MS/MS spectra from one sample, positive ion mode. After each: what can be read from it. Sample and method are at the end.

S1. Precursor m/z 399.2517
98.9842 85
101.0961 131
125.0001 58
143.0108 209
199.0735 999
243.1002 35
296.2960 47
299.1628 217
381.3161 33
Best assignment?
Tentative: Tri(butoxyethyl)phosphate (C18H39O7P, [M+H]+), CCCCOCCOP(=O)(OCCOCCCC)OCCOCCCC, or a close isomer. Class: Organic phosphoric acids and derivatives. tR 1868 s.
Fragment ions: 299.1628: C12H28O6P+ (C6H12O lost); 243.1002: C8H20O6P+ (C10H20O lost); 199.0735: C6H16O5P+; 143.0108: C2H8O5P+; 125.0001: C2H6O4P+; 101.0961: C6H13O+; 98.9842: H4O4P+

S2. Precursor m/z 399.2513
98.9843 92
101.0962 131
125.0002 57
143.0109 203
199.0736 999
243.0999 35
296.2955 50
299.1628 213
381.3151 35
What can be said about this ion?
Tentative: Tri(butoxyethyl)phosphate (C18H39O7P, [M+H]+), CCCCOCCOP(=O)(OCCOCCCC)OCCOCCCC, or a close isomer. Belongs to Organic acids and derivatives > Organic phosphoric acids and derivatives. tR 1882 s.
Fragment ions: 299.1628: C12H28O6P+ (C6H12O lost); 243.0999: C8H20O6P+ (C10H20O lost); 199.0736: C6H16O5P+; 143.0109: C2H8O5P+; 125.0002: C2H6O4P+; 101.0962: C6H13O+; 98.9843: H4O4P+

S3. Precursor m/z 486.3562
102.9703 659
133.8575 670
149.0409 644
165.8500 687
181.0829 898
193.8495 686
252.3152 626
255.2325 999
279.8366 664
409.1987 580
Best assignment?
No confident match or formula. tR 1893 s.

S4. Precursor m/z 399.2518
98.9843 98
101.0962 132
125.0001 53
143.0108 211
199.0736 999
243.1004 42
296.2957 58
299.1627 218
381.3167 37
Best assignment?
[M+H]+ of C18H39O7P. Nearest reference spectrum Tri(butoxyethyl)phosphate, C(COP(=O)(OCCOCCCC)OCCOCCCC)OCCCC; the fit is partial, so an isomer is as likely. Class: Organic acids and derivatives / Organic phosphoric acids and derivatives. tR 1897 s.
Fragment ions: 299.1627: C12H28O6P+ (C6H12O lost); 243.1004: C8H20O6P+ (C10H20O lost); 199.0736: C6H16O5P+; 143.0108: C2H8O5P+; 125.0001: C2H6O4P+; 101.0962: C6H13O+; 98.9843: H4O4P+

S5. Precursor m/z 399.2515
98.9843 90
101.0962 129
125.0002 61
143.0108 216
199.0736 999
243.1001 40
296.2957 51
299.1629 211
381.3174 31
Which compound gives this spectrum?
Level 3: C18H39O7P | [M+H]+ | Tri(butoxyethyl)phosphate or isomer | C(COP(=O)(OCCOCCCC)OCCOCCCC)OCCCC. Compound class: Organic acids and derivatives / Organic phosphoric acids and derivatives. tR 1904 s.
Fragment ions: 299.1629: C12H28O6P+ (C6H12O lost); 243.1001: C8H20O6P+ (C10H20O lost); 199.0736: C6H16O5P+; 143.0108: C2H8O5P+; 125.0002: C2H6O4P+

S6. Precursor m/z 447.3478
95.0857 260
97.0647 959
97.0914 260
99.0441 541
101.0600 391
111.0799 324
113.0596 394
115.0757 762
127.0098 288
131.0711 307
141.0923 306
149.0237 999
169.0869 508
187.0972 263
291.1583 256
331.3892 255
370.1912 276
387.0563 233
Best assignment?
The ion is C28H47O4+. Class: Benzene and substituted derivatives. tR 1914 s.
Fragment ions: 187.0972: C9H15O4+; 169.0869: C9H13O3+; 149.0237: C8H5O3+; 141.0923: C8H13O2+; 131.0711: C6H11O3+; 115.0757: C6H11O2+; 113.0596: C6H9O2+; 111.0799: C7H11O+; 101.0600: C5H9O2+; 99.0441: C5H7O2+; 97.0647: C6H9O+; 95.0857: C7H11+
Candidates for C28H46O4 [M+H]+, with the chance of each: bis(2-propylheptyl) benzene-1,2-dicarboxylate, CCCCCC(CCC)COC(=O)c1ccccc1C(=O)OCC(CCC)CCCCC 0.06; Didecyl phthalate, CCCCCCCCCCOC(=O)c1ccccc1C(=O)OCCCCCCCCCC 0.05; other 0.89

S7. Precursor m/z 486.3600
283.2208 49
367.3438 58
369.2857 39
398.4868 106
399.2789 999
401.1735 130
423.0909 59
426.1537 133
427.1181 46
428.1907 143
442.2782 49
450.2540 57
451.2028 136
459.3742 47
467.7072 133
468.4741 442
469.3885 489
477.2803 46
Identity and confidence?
Not annotated. tR 1916 s.

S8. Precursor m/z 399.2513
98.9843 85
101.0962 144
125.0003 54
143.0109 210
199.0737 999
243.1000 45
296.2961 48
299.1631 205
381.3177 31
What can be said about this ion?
Level 3: C18H39O7P | [M+H]+ | Tri(butoxyethyl)phosphate or isomer | CCCCOCCOP(=O)(OCCOCCCC)OCCOCCCC. Compound class: Organic acids and derivatives / Organic phosphoric acids and derivatives. tR 1919 s.
Fragment ions: 299.1631: C12H28O6P+ (C6H12O lost); 243.1000: C8H20O6P+ (C10H20O lost); 199.0737: C6H16O5P+; 143.0109: C2H8O5P+; 125.0003: C2H6O4P+; 101.0962: C6H13O+; 98.9843: H4O4P+

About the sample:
Species: Homo sapiens
Instrument: LTQ Velos ETD
This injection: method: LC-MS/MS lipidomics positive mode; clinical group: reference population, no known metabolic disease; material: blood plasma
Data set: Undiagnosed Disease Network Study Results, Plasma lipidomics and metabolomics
